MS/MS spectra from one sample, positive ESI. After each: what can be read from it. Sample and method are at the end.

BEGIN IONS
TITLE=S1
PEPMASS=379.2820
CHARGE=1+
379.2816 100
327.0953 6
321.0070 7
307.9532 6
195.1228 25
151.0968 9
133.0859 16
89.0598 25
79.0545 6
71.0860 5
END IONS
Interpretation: C21H40NaO4+; most likely C21H40O4 as [M+Na]+. No structure assigned. (p = 0.95). Retention 6.5 min.
Peak assignments: 71.0860 C5H11+ | 79.0545 C6H7+ | 151.0968 C6H15O4+ | 379.2816 C21H40NaO4+ (precursor)

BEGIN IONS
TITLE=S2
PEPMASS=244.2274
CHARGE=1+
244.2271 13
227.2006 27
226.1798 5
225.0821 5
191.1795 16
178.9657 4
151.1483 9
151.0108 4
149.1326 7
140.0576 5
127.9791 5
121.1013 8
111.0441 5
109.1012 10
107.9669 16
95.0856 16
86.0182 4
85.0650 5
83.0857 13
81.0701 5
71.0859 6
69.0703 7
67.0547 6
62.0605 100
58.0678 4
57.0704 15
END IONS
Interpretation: [M+H]+ of NAE 12:0, C14H29NO2 (rule-based lipid annotation). Retention 4.7 min.
Peak assignments: 57.0704 C4H9+ | 62.0605 C2H8NO+ | 67.0547 C5H7+ | 69.0703 C5H9+ | 71.0859 C5H11+ | 81.0701 C6H9+ | 83.0857 C6H11+ | 85.0650 C5H9O+ | 95.0856 C7H11+ | 109.1012 C8H13+ | 121.1013 C9H13+ | 149.1326 C11H17+ (C3H13NO2 lost) | 151.1483 C11H19+ (C3H11NO2 lost) | 191.1795 C14H23+ (2 H2O + NH3 lost) | 227.2006 C14H27O2+ (NH3 lost) | 244.2271 C14H30NO2+ (precursor)

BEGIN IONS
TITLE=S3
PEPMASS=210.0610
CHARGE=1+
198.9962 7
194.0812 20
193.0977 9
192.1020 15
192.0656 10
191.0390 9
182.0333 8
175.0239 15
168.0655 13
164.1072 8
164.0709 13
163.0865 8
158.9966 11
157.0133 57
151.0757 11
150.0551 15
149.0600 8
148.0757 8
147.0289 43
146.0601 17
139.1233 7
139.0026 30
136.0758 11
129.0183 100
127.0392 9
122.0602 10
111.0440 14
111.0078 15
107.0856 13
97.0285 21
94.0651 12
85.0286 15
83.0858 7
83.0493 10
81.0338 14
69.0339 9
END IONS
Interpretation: Ion formula C6H12NO7+; adduct and structure open. (p = 0.99). Retention 0.4 min.
Peak assignments: 69.0339 C4H5O+ | 81.0338 C5H5O+ | 83.0493 C5H7O+ | 85.0286 C4H5O2+ | 97.0285 C5H5O2+ | 111.0078 C5H3O3+ (CH9NO4 lost) | 129.0183 C5H5O4+ (CH7NO3 lost) | 147.0289 C5H7O5+ (CH5NO2 lost) | 157.0133 C6H5O5+ (2 H2O + NH3 lost) | 175.0239 C6H7O6+ (H2O + NH3 lost)
Possible structures for C6H8O7 [M+NH4]+ (probability): Citric acid, O=C(O)CC(O)(CC(=O)O)C(=O)O: 35% | not listed: 65%

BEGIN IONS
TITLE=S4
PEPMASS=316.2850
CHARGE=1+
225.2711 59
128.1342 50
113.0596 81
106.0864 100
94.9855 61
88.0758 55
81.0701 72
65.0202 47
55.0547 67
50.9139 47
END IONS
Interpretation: Ion formula C18H38NO3+; adduct and structure open. (p = 0.96). Retention 5.3 min.
Peak assignments: 55.0547 C4H7+ | 81.0701 C6H9+ | 88.0758 C4H10NO+ | 106.0864 C4H12NO2+ | 113.0596 C6H9O2+
Possible structures (probability): N-[2-(2-hydroxyethoxy)ethyl]tetradecanamide, CCCCCCCCCCCCCC(=O)NCCOCCO as [M+H]+: 20% | methyl 17-oxoheptadecanoate, COC(=O)CCCCCCCCCCCCCCCC=O as [M+NH4]+: 5% | N,N-bis(2-hydroxyethyl)tetradecanamide, CCCCCCCCCCCCCC(=O)N(CCO)CCO as [M+H]+: 3% | not listed: 72%

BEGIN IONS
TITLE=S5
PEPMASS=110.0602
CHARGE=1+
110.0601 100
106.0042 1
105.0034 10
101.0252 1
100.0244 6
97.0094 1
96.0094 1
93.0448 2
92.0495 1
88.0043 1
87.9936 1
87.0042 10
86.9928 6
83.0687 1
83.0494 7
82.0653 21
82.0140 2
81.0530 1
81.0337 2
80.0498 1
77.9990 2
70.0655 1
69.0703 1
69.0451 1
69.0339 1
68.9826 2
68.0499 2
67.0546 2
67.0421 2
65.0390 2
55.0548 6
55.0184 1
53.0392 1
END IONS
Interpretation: Ion formula C6H8NO+; adduct and structure open. (p = 1.00). Retention 0.1 min.
Peak assignments: 55.0548 C4H7+ (C2HNO lost) | 65.0390 C5H5+ (CH3NO lost) | 67.0546 C5H7+ (HNCO lost) | 68.0499 C4H6N+ (C2H2O lost) | 69.0339 C4H5O+ (C2H3N lost) | 80.0498 C5H6N+ (CH2O lost) | 81.0337 C5H5O+ (CH3N lost) | 82.0653 C5H8N+ (CO lost) | 83.0494 C5H7O+ (HCN lost) | 110.0601 C6H8NO+ (precursor)

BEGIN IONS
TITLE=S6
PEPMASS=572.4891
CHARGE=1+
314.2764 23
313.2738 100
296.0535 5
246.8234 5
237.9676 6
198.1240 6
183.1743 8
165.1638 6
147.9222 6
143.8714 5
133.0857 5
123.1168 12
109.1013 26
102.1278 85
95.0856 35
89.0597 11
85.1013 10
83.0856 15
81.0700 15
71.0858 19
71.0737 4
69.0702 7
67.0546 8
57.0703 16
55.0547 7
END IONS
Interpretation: Ion formula C33H66NO6+; adduct and structure open. (p = 0.95). Retention 7.2 min.
Peak assignments: 55.0547 C4H7+ | 57.0703 C4H9+ | 67.0546 C5H7+ | 69.0702 C5H9+ | 71.0858 C5H11+ | 81.0700 C6H9+ | 83.0856 C6H11+ | 85.1013 C6H13+ | 95.0856 C7H11+ | 109.1013 C8H13+ | 123.1168 C9H15+ | 165.1638 C12H21+ | 183.1743 C12H23O+ | 313.2738 C19H37O3+

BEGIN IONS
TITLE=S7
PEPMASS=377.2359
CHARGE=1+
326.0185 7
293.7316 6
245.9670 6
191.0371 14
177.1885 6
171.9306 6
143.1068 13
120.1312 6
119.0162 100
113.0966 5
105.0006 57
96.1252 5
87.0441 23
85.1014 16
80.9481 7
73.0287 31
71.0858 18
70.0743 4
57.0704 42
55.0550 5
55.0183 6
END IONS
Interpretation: C19H37O5S+; most likely C19H36O5S as [M+H]+. No structure assigned. Likely class: Carboxylic acids and derivatives. (p = 0.87). Retention 5.8 min.
Peak assignments: 55.0183 C3H3O+ | 55.0550 C4H7+ | 57.0704 C4H9+ | 71.0858 C5H11+ | 73.0287 C3H5O2+ | 85.1014 C6H13+ | 87.0441 C4H7O2+ | 105.0006 C3H5O2S+ | 113.0966 C7H13O+ | 119.0162 C4H7O2S+ | 143.1068 C8H15O2+ | 191.0371 C7H11O4S+

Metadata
Species: Homo sapiens
MS platform: Q Exactive
Material: human milk
